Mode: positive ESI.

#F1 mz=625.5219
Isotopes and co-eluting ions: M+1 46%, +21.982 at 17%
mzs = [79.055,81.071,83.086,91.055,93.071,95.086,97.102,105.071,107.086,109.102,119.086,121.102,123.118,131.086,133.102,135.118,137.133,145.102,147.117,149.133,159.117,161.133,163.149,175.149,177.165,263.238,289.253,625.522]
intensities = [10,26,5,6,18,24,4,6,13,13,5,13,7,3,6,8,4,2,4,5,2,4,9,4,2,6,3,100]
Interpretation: The ion is C41H69O4+. Estimated probability 0.94. It comes off at 929 s. Collision energy 25.
Peak assignments: 79.055 C6H7+ | 81.071 C6H9+ | 83.086 C6H11+ | 91.055 C7H7+ | 93.071 C7H9+ | 95.086 C7H11+ | 97.102 C7H13+ | 105.071 C8H9+ | 107.086 C8H11+ | 109.102 C8H13+ | 119.086 C9H11+ | 121.102 C9H13+ | 123.118 C9H15+ | 131.086 C10H11+ | 133.102 C10H13+ | 135.118 C10H15+ | 137.133 C10H17+ | 145.102 C11H13+ | 147.117 C11H15+ | 149.133 C11H17+ | 159.117 C12H15+ | 161.133 C12H17+ | 163.149 C12H19+ | 175.149 C13H19+ | 177.165 C13H21+ | 263.238 C18H31O+ | 625.522 C41H69O4+ precursor

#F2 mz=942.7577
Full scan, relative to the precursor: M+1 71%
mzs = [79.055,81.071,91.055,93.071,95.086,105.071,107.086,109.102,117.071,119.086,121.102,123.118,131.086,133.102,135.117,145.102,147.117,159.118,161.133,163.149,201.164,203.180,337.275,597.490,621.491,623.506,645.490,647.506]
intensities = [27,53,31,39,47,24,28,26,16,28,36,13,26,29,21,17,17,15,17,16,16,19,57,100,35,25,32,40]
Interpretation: Lipid: TG 58:11 (C61H96O6, [M+NH4]+). It comes off at 930 s. Collision energy 25.
Peak assignments: 79.055 C6H7+ | 81.071 C6H9+ | 91.055 C7H7+ | 93.071 C7H9+ | 95.086 C7H11+ | 105.071 C8H9+ | 107.086 C8H11+ | 109.102 C8H13+ | 117.071 C9H9+ | 119.086 C9H11+ | 121.102 C9H13+ | 123.118 C9H15+ | 131.086 C10H11+ | 133.102 C10H13+ | 135.117 C10H15+ | 145.102 C11H13+ | 147.117 C11H15+ | 159.118 C12H15+ | 161.133 C12H17+ | 163.149 C12H19+ | 201.164 C15H21+ | 203.180 C15H23+ | 597.490 C39H65O4+ | 621.491 C41H65O4+ | 623.506 C41H67O4+ | 645.490 C43H65O4+ | 647.506 C43H67O4+

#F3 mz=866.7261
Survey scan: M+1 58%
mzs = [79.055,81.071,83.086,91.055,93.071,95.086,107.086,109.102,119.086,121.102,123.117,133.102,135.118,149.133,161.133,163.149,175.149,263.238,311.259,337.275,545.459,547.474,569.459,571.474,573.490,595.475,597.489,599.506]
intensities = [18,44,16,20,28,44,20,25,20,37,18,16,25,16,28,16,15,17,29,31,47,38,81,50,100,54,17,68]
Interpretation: Lipid: TG 52:7 (C55H92O6, [M+NH4]+). Sum composition; the individual chains are not resolved. It comes off at 930 s. Collision energy 25.
Peak assignments: 79.055 C6H7+ | 81.071 C6H9+ | 83.086 C6H11+ | 91.055 C7H7+ | 93.071 C7H9+ | 95.086 C7H11+ | 107.086 C8H11+ | 109.102 C8H13+ | 119.086 C9H11+ | 121.102 C9H13+ | 123.117 C9H15+ | 133.102 C10H13+ | 135.118 C10H15+ | 149.133 C11H17+ | 161.133 C12H17+ | 163.149 C12H19+ | 175.149 C13H19+ | 263.238 C18H31O+ | 545.459 C35H61O4+ | 547.474 C35H63O4+ | 569.459 C37H61O4+ | 571.474 C37H63O4+ | 595.475 C39H63O4+ | 599.506 C39H67O4+

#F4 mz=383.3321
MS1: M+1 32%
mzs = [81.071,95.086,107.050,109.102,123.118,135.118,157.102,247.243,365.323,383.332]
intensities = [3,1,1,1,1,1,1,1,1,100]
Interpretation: The ion is C27H43O+. Class: Steroids and steroid derivatives. Estimated probability 1.00. It comes off at 931 s. Collision energy 25.
Peak assignments: 81.071 C6H9+ | 95.086 C7H11+ | 107.050 C7H7O+ | 109.102 C8H13+ | 123.118 C9H15+ | 135.118 C10H15+ | 157.102 C12H13+ | 365.323 C27H41+ (loss of H2O) | 383.332 C27H43O+ precursor

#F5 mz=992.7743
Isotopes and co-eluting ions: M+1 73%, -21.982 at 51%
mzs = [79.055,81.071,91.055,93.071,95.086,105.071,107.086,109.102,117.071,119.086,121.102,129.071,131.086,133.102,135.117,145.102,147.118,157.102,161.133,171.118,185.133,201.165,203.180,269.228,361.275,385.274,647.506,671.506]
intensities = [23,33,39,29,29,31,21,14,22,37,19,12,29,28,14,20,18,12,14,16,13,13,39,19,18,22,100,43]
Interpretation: Lipid: TG 62:14 (C65H98O6, [M+NH4]+). Sum composition; the individual chains are not resolved. It comes off at 932 s. Collision energy 25.
Peak assignments: 79.055 C6H7+ | 81.071 C6H9+ | 91.055 C7H7+ | 93.071 C7H9+ | 95.086 C7H11+ | 105.071 C8H9+ | 107.086 C8H11+ | 109.102 C8H13+ | 117.071 C9H9+ | 119.086 C9H11+ | 121.102 C9H13+ | 129.071 C10H9+ | 131.086 C10H11+ | 133.102 C10H13+ | 135.117 C10H15+ | 145.102 C11H13+ | 147.118 C11H15+ | 157.102 C12H13+ | 161.133 C12H17+ | 171.118 C13H15+ | 185.133 C14H17+ | 201.165 C15H21+ | 203.180 C15H23+ | 269.228 C20H29+ | 647.506 C43H67O4+ | 671.506 C45H67O4+

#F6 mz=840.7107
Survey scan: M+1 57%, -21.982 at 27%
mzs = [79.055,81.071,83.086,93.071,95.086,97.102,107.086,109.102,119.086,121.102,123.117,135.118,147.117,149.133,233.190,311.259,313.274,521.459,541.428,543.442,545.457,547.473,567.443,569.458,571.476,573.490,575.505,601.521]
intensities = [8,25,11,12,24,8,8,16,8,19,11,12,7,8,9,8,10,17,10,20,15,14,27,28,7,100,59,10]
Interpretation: [M+NH4]+ of TG 50:6, C53H90O6 (rule-based lipid annotation). Sum composition; the individual chains are not resolved. It comes off at 933 s. Collision energy 25.
Peak assignments: 79.055 C6H7+ | 81.071 C6H9+ | 83.086 C6H11+ | 93.071 C7H9+ | 95.086 C7H11+ | 97.102 C7H13+ | 107.086 C8H11+ | 109.102 C8H13+ | 119.086 C9H11+ | 121.102 C9H13+ | 123.117 C9H15+ | 135.118 C10H15+ | 147.117 C11H15+ | 149.133 C11H17+ | 311.259 C19H35O3+ | 521.459 C33H61O4+ | 541.428 C35H57O4+ | 567.443 C37H59O4+ | 571.476 C37H63O4+ | 573.490 C37H65O4+

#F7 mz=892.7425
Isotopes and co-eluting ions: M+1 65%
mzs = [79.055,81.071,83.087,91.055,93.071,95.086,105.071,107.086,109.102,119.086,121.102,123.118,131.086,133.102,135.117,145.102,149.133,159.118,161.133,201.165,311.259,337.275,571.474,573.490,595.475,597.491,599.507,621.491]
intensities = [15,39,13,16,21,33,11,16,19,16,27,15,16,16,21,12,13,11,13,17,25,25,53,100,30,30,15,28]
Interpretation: [M+NH4]+ of TG 54:8, C57H94O6 (rule-based lipid annotation). It comes off at 934 s. Collision energy 25.
Peak assignments: 79.055 C6H7+ | 81.071 C6H9+ | 83.087 C6H11+ | 91.055 C7H7+ | 93.071 C7H9+ | 95.086 C7H11+ | 105.071 C8H9+ | 107.086 C8H11+ | 109.102 C8H13+ | 119.086 C9H11+ | 121.102 C9H13+ | 123.118 C9H15+ | 131.086 C10H11+ | 133.102 C10H13+ | 135.117 C10H15+ | 145.102 C11H13+ | 149.133 C11H17+ | 159.118 C12H15+ | 161.133 C12H17+ | 201.165 C15H21+ | 311.259 C19H35O3+ | 337.275 C21H37O3+ | 571.474 C37H63O4+ | 573.490 C37H65O4+ | 595.475 C39H63O4+ | 597.491 C39H65O4+ | 599.507 C39H67O4+ | 621.491 C41H65O4+

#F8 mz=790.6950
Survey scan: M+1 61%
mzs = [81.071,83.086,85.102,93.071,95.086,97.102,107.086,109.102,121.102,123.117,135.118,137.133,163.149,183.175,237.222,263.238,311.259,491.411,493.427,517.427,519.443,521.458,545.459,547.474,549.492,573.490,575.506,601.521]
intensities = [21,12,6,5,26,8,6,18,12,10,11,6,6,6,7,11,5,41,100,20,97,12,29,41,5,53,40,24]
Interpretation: Level 3: TG 46:3 | C49H88O6 | [M+NH4]+. Only the total of carbons and double bonds is known. It comes off at 935 s. Collision energy 25.
Peak assignments: 81.071 C6H9+ | 83.086 C6H11+ | 85.102 C6H13+ | 93.071 C7H9+ | 95.086 C7H11+ | 97.102 C7H13+ | 107.086 C8H11+ | 109.102 C8H13+ | 121.102 C9H13+ | 123.117 C9H15+ | 135.118 C10H15+ | 137.133 C10H17+ | 163.149 C12H19+ | 263.238 C18H31O+ | 491.411 C31H55O4+ | 493.427 C31H57O4+ | 517.427 C33H57O4+ | 519.443 C33H59O4+ | 545.459 C35H61O4+ | 547.474 C35H63O4+ | 549.492 C35H65O4+ | 573.490 C37H65O4+ | 575.506 C37H67O4+ | 601.521 C39H69O4+ (loss of C10H23NO2)

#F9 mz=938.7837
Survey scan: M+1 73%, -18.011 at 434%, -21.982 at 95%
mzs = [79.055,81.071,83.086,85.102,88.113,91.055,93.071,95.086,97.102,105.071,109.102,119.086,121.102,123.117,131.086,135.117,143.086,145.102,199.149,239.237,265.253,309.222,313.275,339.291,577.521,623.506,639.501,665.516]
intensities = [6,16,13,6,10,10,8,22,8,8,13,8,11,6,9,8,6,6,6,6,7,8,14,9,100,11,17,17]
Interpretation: Level 4: C59H104NO7+. It comes off at 935 s. Collision energy 25.
Peak assignments: 79.055 C6H7+ | 81.071 C6H9+ | 83.086 C6H11+ | 85.102 C6H13+ | 88.113 C5H14N+ | 91.055 C7H7+ | 93.071 C7H9+ | 95.086 C7H11+ | 97.102 C7H13+ | 105.071 C8H9+ | 109.102 C8H13+ | 119.086 C9H11+ | 121.102 C9H13+ | 123.117 C9H15+ | 131.086 C10H11+ | 135.117 C10H15+ | 143.086 C11H11+ | 145.102 C11H13+ | 199.149 C15H19+ | 339.291 C21H39O3+ | 623.506 C41H67O4+ | 639.501 C41H67O5+

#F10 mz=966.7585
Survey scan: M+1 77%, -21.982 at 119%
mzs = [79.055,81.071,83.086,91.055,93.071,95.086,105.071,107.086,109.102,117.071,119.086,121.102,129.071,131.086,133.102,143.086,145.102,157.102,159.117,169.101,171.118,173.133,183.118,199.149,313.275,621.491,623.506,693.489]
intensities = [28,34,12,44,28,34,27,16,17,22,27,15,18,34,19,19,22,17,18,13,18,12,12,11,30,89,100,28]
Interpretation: C63H100NO6+; most likely C63H96O6 as [M+NH4]+. No structure assigned. Estimated probability 0.95. It comes off at 936 s. Collision energy 25.
Peak assignments: 79.055 C6H7+ | 81.071 C6H9+ | 83.086 C6H11+ | 91.055 C7H7+ | 93.071 C7H9+ | 95.086 C7H11+ | 105.071 C8H9+ | 107.086 C8H11+ | 109.102 C8H13+ | 117.071 C9H9+ | 119.086 C9H11+ | 121.102 C9H13+ | 129.071 C10H9+ | 131.086 C10H11+ | 133.102 C10H13+ | 143.086 C11H11+ | 145.102 C11H13+ | 157.102 C12H13+ | 159.117 C12H15+ | 171.118 C13H15+ | 173.133 C13H17+ | 183.118 C14H15+ | 199.149 C15H19+ | 621.491 C41H65O4+ | 623.506 C41H67O4+

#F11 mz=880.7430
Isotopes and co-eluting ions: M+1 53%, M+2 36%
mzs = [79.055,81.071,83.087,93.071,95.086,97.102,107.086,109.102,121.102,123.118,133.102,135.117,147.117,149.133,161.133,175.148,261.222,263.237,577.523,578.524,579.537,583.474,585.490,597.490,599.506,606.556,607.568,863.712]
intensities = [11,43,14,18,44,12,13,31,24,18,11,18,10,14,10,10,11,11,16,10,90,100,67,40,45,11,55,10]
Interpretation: Level 3: TG 53:7 | C56H94O6 | [M+NH4]+. Only the total of carbons and double bonds is known. It comes off at 936 s. Collision energy 25.
Peak assignments: 79.055 C6H7+ | 81.071 C6H9+ | 83.087 C6H11+ | 93.071 C7H9+ | 95.086 C7H11+ | 97.102 C7H13+ | 107.086 C8H11+ | 109.102 C8H13+ | 121.102 C9H13+ | 123.118 C9H15+ | 133.102 C10H13+ | 135.117 C10H15+ | 147.117 C11H15+ | 149.133 C11H17+ | 577.523 C37H69O4+ | 579.537 C37H71O4+ | 583.474 C38H63O4+ | 585.490 C38H65O4+ | 599.506 C39H67O4+

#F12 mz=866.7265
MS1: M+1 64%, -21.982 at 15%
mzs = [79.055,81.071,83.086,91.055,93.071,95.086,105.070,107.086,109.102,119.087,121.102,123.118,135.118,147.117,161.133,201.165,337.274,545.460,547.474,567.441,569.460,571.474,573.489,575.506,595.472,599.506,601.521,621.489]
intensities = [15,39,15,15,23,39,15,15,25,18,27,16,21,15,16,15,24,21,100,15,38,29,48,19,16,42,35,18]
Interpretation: [M+NH4]+ of TG 52:7, C55H92O6 (rule-based lipid annotation). It comes off at 937 s. Collision energy 25.
Peak assignments: 79.055 C6H7+ | 81.071 C6H9+ | 83.086 C6H11+ | 91.055 C7H7+ | 93.071 C7H9+ | 95.086 C7H11+ | 105.070 C8H9+ | 107.086 C8H11+ | 109.102 C8H13+ | 119.087 C9H11+ | 121.102 C9H13+ | 123.118 C9H15+ | 135.118 C10H15+ | 147.117 C11H15+ | 161.133 C12H17+ | 201.165 C15H21+ | 545.460 C35H61O4+ | 569.460 C37H61O4+ | 575.506 C37H67O4+ | 599.506 C39H67O4+ | 601.521 C39H69O4+

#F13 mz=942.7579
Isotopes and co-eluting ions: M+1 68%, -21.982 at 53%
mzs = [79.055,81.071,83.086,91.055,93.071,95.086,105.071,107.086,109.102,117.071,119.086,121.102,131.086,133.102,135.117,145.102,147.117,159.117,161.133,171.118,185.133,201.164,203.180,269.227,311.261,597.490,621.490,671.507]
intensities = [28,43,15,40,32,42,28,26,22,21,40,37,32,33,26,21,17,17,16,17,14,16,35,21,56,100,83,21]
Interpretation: Level 3: TG 58:11 | C61H96O6 | [M+NH4]+. Sum composition; the individual chains are not resolved. It comes off at 937 s. Collision energy 25.
Peak assignments: 79.055 C6H7+ | 81.071 C6H9+ | 83.086 C6H11+ | 91.055 C7H7+ | 93.071 C7H9+ | 95.086 C7H11+ | 105.071 C8H9+ | 107.086 C8H11+ | 109.102 C8H13+ | 117.071 C9H9+ | 119.086 C9H11+ | 121.102 C9H13+ | 131.086 C10H11+ | 133.102 C10H13+ | 135.117 C10H15+ | 145.102 C11H13+ | 147.117 C11H15+ | 159.117 C12H15+ | 161.133 C12H17+ | 171.118 C13H15+ | 185.133 C14H17+ | 203.180 C15H23+ | 311.261 C19H35O3+ | 597.490 C39H65O4+ | 621.490 C41H65O4+ | 671.507 C45H67O4+

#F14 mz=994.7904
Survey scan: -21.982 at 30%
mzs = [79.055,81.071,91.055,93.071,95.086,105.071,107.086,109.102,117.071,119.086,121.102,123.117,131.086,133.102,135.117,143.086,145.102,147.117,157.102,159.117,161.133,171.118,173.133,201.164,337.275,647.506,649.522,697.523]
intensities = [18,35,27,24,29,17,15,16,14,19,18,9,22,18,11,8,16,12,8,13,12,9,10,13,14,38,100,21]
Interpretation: Lipid: TG 62:13 (C65H100O6, [M+NH4]+). It comes off at 939 s. Collision energy 25.
Peak assignments: 79.055 C6H7+ | 81.071 C6H9+ | 91.055 C7H7+ | 93.071 C7H9+ | 95.086 C7H11+ | 105.071 C8H9+ | 107.086 C8H11+ | 109.102 C8H13+ | 117.071 C9H9+ | 119.086 C9H11+ | 121.102 C9H13+ | 123.117 C9H15+ | 131.086 C10H11+ | 133.102 C10H13+ | 135.117 C10H15+ | 143.086 C11H11+ | 145.102 C11H13+ | 147.117 C11H15+ | 157.102 C12H13+ | 159.117 C12H15+ | 161.133 C12H17+ | 171.118 C13H15+ | 173.133 C13H17+ | 201.164 C15H21+ | 337.275 C21H37O3+ | 647.506 C43H67O4+ | 649.522 C43H69O4+ | 697.523 C47H69O4+

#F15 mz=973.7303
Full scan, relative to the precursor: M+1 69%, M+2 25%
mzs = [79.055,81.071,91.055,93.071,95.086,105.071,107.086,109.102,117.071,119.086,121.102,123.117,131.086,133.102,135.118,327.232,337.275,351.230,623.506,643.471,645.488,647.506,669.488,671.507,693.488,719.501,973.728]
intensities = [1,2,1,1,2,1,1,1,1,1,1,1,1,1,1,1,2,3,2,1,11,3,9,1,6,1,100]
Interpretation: C63H98NaO6+; most likely C63H98O6 as [M+Na]+. No structure assigned. Class: Glycerolipids. Estimated probability 0.94. It comes off at 940 s. Collision energy 25.
Peak assignments: 79.055 C6H7+ | 81.071 C6H9+ | 91.055 C7H7+ | 93.071 C7H9+ | 95.086 C7H11+ | 105.071 C8H9+ | 107.086 C8H11+ | 109.102 C8H13+ | 117.071 C9H9+ | 119.086 C9H11+ | 121.102 C9H13+ | 123.117 C9H15+ | 131.086 C10H11+ | 133.102 C10H13+ | 135.118 C10H15+ | 327.232 C20H32NaO2+ | 337.275 C19H38NaO3+ | 645.488 C41H66NaO4+ | 669.488 C43H66NaO4+ | 693.488 C45H66NaO4+ | 973.728 C63H98NaO6+ precursor

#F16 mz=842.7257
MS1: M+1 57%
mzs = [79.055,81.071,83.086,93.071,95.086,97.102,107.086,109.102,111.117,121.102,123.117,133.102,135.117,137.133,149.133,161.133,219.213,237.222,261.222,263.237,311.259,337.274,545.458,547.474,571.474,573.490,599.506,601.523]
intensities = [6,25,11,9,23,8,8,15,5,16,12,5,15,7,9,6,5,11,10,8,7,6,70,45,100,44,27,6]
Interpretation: Level 3: TG 50:5 | C53H92O6 | [M+NH4]+. Only the total of carbons and double bonds is known. It comes off at 941 s. Collision energy 25.
Peak assignments: 79.055 C6H7+ | 81.071 C6H9+ | 83.086 C6H11+ | 93.071 C7H9+ | 95.086 C7H11+ | 97.102 C7H13+ | 107.086 C8H11+ | 109.102 C8H13+ | 111.117 C8H15+ | 121.102 C9H13+ | 123.117 C9H15+ | 133.102 C10H13+ | 135.117 C10H15+ | 137.133 C10H17+ | 149.133 C11H17+ | 161.133 C12H17+ | 219.213 C16H27+ | 237.222 C16H29O+ | 545.458 C35H61O4+ | 599.506 C39H67O4+ | 601.523 C39H69O4+

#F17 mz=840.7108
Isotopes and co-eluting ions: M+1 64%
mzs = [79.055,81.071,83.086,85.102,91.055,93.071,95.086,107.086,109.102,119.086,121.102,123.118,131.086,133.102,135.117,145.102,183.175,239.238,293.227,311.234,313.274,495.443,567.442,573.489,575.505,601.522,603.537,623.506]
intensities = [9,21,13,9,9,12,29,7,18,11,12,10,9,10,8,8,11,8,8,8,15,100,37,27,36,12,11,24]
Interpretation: Level 3: TG 50:6 | C53H90O6 | [M+NH4]+. Only the total of carbons and double bonds is known. It comes off at 941 s. Collision energy 25.
Peak assignments: 79.055 C6H7+ | 81.071 C6H9+ | 83.086 C6H11+ | 85.102 C6H13+ | 91.055 C7H7+ | 93.071 C7H9+ | 95.086 C7H11+ | 107.086 C8H11+ | 109.102 C8H13+ | 119.086 C9H11+ | 121.102 C9H13+ | 123.118 C9H15+ | 131.086 C10H11+ | 133.102 C10H13+ | 135.117 C10H15+ | 145.102 C11H13+ | 183.175 C12H23O+ | 495.443 C31H59O4+ | 601.522 C39H69O4+ | 623.506 C41H67O4+

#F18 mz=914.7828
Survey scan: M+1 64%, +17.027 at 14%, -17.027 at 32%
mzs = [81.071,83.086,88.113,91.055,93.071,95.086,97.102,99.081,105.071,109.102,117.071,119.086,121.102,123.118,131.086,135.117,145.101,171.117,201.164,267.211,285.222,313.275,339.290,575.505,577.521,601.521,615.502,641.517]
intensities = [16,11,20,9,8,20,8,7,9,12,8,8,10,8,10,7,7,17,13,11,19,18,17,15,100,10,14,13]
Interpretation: The ion is C55H105NNaO7+. This ion alone may not settle the call. Estimated probability 0.92. It comes off at 942 s. Collision energy 25.
Peak assignments: 81.071 C6H9+ | 83.086 C6H11+ | 88.113 C5H14N+ | 91.055 C7H7+ | 93.071 C7H9+ | 95.086 C7H11+ | 97.102 C7H13+ | 99.081 C6H11O+ | 105.071 C8H9+ | 109.102 C8H13+ | 117.071 C9H9+ | 119.086 C9H11+ | 121.102 C9H13+ | 123.118 C9H15+ | 131.086 C10H11+ | 135.117 C10H15+ | 145.101 C11H13+ | 171.117 C13H15+ | 285.222 C18H30NaO+ | 339.290 C19H40NaO3+ | 575.505 C35H68NaO4+ | 577.521 C35H70NaO4+ | 601.521 C37H70NaO4+ | 615.502 C37H68NaO5+ | 641.517 C39H70NaO5+

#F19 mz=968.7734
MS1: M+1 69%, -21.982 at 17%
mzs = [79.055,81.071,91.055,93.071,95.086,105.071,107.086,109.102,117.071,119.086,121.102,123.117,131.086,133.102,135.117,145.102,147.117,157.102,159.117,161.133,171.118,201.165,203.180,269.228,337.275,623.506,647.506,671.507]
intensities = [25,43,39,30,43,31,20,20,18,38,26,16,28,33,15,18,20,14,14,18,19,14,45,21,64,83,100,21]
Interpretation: [M+NH4]+ of TG 60:12, C63H98O6 (rule-based lipid annotation). It comes off at 943 s. Collision energy 25.
Peak assignments: 79.055 C6H7+ | 81.071 C6H9+ | 91.055 C7H7+ | 93.071 C7H9+ | 95.086 C7H11+ | 105.071 C8H9+ | 107.086 C8H11+ | 109.102 C8H13+ | 117.071 C9H9+ | 119.086 C9H11+ | 121.102 C9H13+ | 123.117 C9H15+ | 131.086 C10H11+ | 133.102 C10H13+ | 135.117 C10H15+ | 145.102 C11H13+ | 147.117 C11H15+ | 157.102 C12H13+ | 159.117 C12H15+ | 161.133 C12H17+ | 171.118 C13H15+ | 201.165 C15H21+ | 269.228 C20H29+ | 623.506 C41H67O4+ | 647.506 C43H67O4+ | 671.507 C45H67O4+

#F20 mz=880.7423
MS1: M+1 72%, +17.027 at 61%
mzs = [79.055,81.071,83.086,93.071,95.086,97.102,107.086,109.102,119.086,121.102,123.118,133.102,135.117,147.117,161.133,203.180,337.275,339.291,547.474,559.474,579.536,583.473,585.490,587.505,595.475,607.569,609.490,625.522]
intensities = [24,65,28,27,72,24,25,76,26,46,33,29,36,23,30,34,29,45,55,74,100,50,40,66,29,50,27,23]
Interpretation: Lipid: TG 53:7 (C56H94O6, [M+NH4]+). Sum composition; the individual chains are not resolved. It comes off at 943 s. Collision energy 25.
Peak assignments: 79.055 C6H7+ | 81.071 C6H9+ | 83.086 C6H11+ | 93.071 C7H9+ | 95.086 C7H11+ | 97.102 C7H13+ | 107.086 C8H11+ | 109.102 C8H13+ | 119.086 C9H11+ | 121.102 C9H13+ | 123.118 C9H15+ | 133.102 C10H13+ | 135.117 C10H15+ | 147.117 C11H15+ | 161.133 C12H17+ | 203.180 C15H23+ | 339.291 C21H39O3+ | 585.490 C38H65O4+ | 595.475 C39H63O4+ | 607.569 C39H75O4+ | 609.490 C40H65O4+ | 625.522 C41H69O4+

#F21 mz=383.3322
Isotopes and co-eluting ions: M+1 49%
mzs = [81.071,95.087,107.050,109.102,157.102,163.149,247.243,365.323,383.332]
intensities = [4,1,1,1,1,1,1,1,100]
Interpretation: The ion is C27H43O+. Class: Steroids and steroid derivatives. Estimated probability 1.00. It comes off at 946 s. Collision energy 25.
Peak assignments: 81.071 C6H9+ | 95.087 C7H11+ | 107.050 C7H7O+ | 109.102 C8H13+ | 157.102 C12H13+ | 163.149 C12H19+ | 247.243 C18H31+ (loss of C9H12O) | 365.323 C27H41+ (loss of H2O) | 383.332 C27H43O+ precursor

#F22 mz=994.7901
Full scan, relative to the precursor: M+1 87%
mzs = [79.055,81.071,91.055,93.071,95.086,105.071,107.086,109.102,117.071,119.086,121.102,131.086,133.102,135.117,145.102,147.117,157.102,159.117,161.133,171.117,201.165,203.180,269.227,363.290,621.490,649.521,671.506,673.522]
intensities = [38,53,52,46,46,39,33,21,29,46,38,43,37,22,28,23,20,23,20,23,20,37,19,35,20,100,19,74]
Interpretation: triacylglycerol; TG 62:13; C65H100O6; [M+NH4]+. Sum composition; the individual chains are not resolved. It comes off at 947 s. Collision energy 25.
Peak assignments: 79.055 C6H7+ | 81.071 C6H9+ | 91.055 C7H7+ | 93.071 C7H9+ | 95.086 C7H11+ | 105.071 C8H9+ | 107.086 C8H11+ | 109.102 C8H13+ | 117.071 C9H9+ | 119.086 C9H11+ | 121.102 C9H13+ | 131.086 C10H11+ | 133.102 C10H13+ | 135.117 C10H15+ | 145.102 C11H13+ | 147.117 C11H15+ | 157.102 C12H13+ | 159.117 C12H15+ | 161.133 C12H17+ | 171.117 C13H15+ | 201.165 C15H21+ | 203.180 C15H23+ | 621.490 C41H65O4+ | 671.506 C45H67O4+ | 673.522 C45H69O4+

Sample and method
MS platform: Thermo Q Exactive Plus Orbitrap
Study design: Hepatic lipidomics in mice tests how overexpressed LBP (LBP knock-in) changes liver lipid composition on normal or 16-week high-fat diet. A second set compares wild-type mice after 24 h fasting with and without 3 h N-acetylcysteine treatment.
Run type: pooled QC
Method: positive mode, reversed phase C18
Run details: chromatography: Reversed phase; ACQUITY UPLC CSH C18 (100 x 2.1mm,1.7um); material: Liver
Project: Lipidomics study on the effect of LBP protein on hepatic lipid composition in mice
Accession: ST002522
